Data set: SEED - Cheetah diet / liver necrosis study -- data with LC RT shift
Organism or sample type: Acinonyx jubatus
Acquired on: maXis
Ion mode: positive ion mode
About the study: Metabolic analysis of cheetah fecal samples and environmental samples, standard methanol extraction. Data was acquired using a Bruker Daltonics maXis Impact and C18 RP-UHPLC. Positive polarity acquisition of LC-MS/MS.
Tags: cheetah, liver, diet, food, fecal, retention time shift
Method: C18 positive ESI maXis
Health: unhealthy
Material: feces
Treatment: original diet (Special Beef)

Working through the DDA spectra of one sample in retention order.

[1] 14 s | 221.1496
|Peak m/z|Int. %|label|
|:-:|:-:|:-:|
|204.123|9|C9H18NO4+|
|187.117|8||
|186.112|83|C9H16NO3+|
|169.103|5||
|168.102|100|C9H14NO2+|
|150.091|7|C9H12NO+|
|144.101|14|C7H14NO2+|
|142.087|6|C7H12NO2+|
|126.090|24|C7H12NO+|
|114.091|11|C6H12NO+|
|112.077|6|C6H10NO+|
|110.059|6|C6H8NO+|
|84.081|15|C5H10N+|
|72.081|57|C4H10N+|
-> Likely formula C9H20N2O4 ([M+H]+, ion C9H21N2O4+). (p = 0.94).
Possible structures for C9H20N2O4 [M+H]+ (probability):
  NCCCCNCC(=O)C(O)C(O)CO (in silico): 0.18
  not listed: 0.82

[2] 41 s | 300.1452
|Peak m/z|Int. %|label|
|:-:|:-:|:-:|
|282.136|22|C14H20NO5+|
|197.020|5||
|129.101|9||
|121.065|100|C8H9O+|
|110.073|13||
|96.043|5|C5H6NO+|
|84.045|10|C4H6NO+|
-> Likely formula C14H21NO6 ([M+H]+, ion C14H22NO6+). (p = 0.95)

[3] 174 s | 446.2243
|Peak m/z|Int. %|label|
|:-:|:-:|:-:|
|244.093|27|C9H14N3O5+|
|216.096|29||
|198.086|16|C8H12N3O3+|
|187.072|39|C7H11N2O4+|
|173.056|72|C6H9N2O4+|
|171.112|23||
|161.092|25|C6H13N2O3+|
|159.076|100|C6H11N2O3+|
|155.081|21|C7H11N2O2+|
|143.117|15|C7H15N2O+|
|127.088|14|C6H11N2O+|
|86.097|48|C5H12N+|
|84.080|14|C5H10N+|
|70.065|21|C4H8N+|
-> Likely formula C18H31N5O8 ([M+H]+, ion C18H32N5O8+). Likely class: Polypeptides. (p = 0.93)

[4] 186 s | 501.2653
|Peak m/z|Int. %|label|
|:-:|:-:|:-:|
|285.193|24|C13H25N4O3+|
|267.182|8||
|215.121|7||
|214.118|63|C9H16N3O3+|
|190.090|9||
|189.087|100||
|183.148|9||
|171.076|6|C7H11N2O3+|
|157.097|56|C7H13N2O2+|
|155.081|7|C7H11N2O2+|
|129.102|90|C6H13N2O+|
|86.097|6|C5H12N+|
|86.059|12|C4H8NO+|
|72.081|11|C4H10N+|
-> Likely formula C21H36N6O8 ([M+H]+, ion C21H37N6O8+). Likely class: Carboxylic acids and derivatives. (p = 0.90).
Possible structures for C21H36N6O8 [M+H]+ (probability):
  CC(C)C(NC(=O)CN)C(=O)NCC(=O)NC(C(=O)N1CC(O)CC1C(=O)NCC(=O)O)C(C)C (in silico): 0.14
  not listed: 0.86

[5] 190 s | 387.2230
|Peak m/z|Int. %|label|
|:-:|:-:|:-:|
|218.122|12||
|217.118|100|C9H17N2O4+|
|199.107|14|C9H15N2O3+|
|175.119|16|C6H15N4O2+|
|173.092|47|C7H13N2O3+|
|156.076|11|C6H10N3O2+|
|143.117|42|C7H15N2O+|
|129.102|36|C6H13N2O+|
|120.081|11|C8H10N+|
|116.070|22|C5H10NO2+|
|110.069|25||
|86.097|22|C5H12N+|
|72.081|11|C4H10N+|
|70.065|52|C4H8N+|
-> Likely formula C17H30N4O6 ([M+H]+, ion C17H31N4O6+). Likely class: Polypeptides. (p = 0.93).
Possible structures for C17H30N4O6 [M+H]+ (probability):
  CCC(C)C(NC(=O)CN)C(=O)N1CCCC1C(=O)NC(C(=O)O)C(C)O (in silico): 0.07
  CC(C)CC(NC(=O)CN)C(=O)N1CCCC1C(=O)NC(C(=O)O)C(C)O (in silico): 0.03
  not listed: 0.90

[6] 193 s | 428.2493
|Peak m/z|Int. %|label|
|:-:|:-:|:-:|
|272.157|7|C7H22N5O6+|
|211.144|6|C11H19N2O2+|
|195.148|20|C11H19N2O+|
|174.095|11||
|173.091|100|C7H13N2O3+|
|165.138|10|C10H17N2+|
|157.097|27|C7H13N2O2+|
|148.111|6|C10H14N+|
|136.075|5|C8H10NO+|
|129.102|38|C6H13N2O+|
|116.070|30|C5H10NO2+|
|86.095|6|C5H12N+|
|72.080|10|C4H10N+|
|70.065|11|C4H8N+|
-> Likely formula C19H33N5O6 ([M+H]+, ion C19H34N5O6+). Likely class: Polypeptides. (p = 0.93)

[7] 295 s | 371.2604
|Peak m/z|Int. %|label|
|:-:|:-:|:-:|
|356.269|13||
|355.266|100||
|247.170|12|C16H23O2+|
|213.166|34|C16H21+|
|199.150|15|C15H19+|
|185.134|15|C14H17+|
|173.134|12|C13H17+|
|159.118|24|C12H15+|
|157.102|12|C12H13+|
|147.118|17|C11H15+|
|145.102|23|C11H13+|
|133.102|18|C10H13+|
|119.086|13|C9H11+|
|107.086|14|C8H11+|
-> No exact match. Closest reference: 1,3,12-Trihydroxycholan-24-oic acid, CC(CCC(=O)O)C1CCC2C3CCC4CC(O)CC(O)C4(C)C3CC(O)C12C ([M+H-2H2O]+ 373.2737), shifted by -2.0157 (-H2). (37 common, 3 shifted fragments) That gives C24H35O3+.

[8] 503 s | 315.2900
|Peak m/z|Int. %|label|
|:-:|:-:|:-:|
|265.252|25|C18H33O+|
|247.241|58|C18H31+|
|163.148|40|C12H19+|
|149.132|41|C11H17+|
|135.116|69|C10H15+|
|121.102|100|C9H13+|
|111.080|34|C7H11O+|
|109.101|27|C8H13+|
|107.085|32|C8H11+|
|97.101|33|C7H13+|
|97.065|37|C6H9O+|
|95.086|57|C7H11+|
|93.070|52|C7H9+|
|83.085|53|C6H11+|
-> Likely formula C19H38O3 ([M+H]+, ion C19H39O3+). Likely class: Fatty Acyls. (p = 0.97)
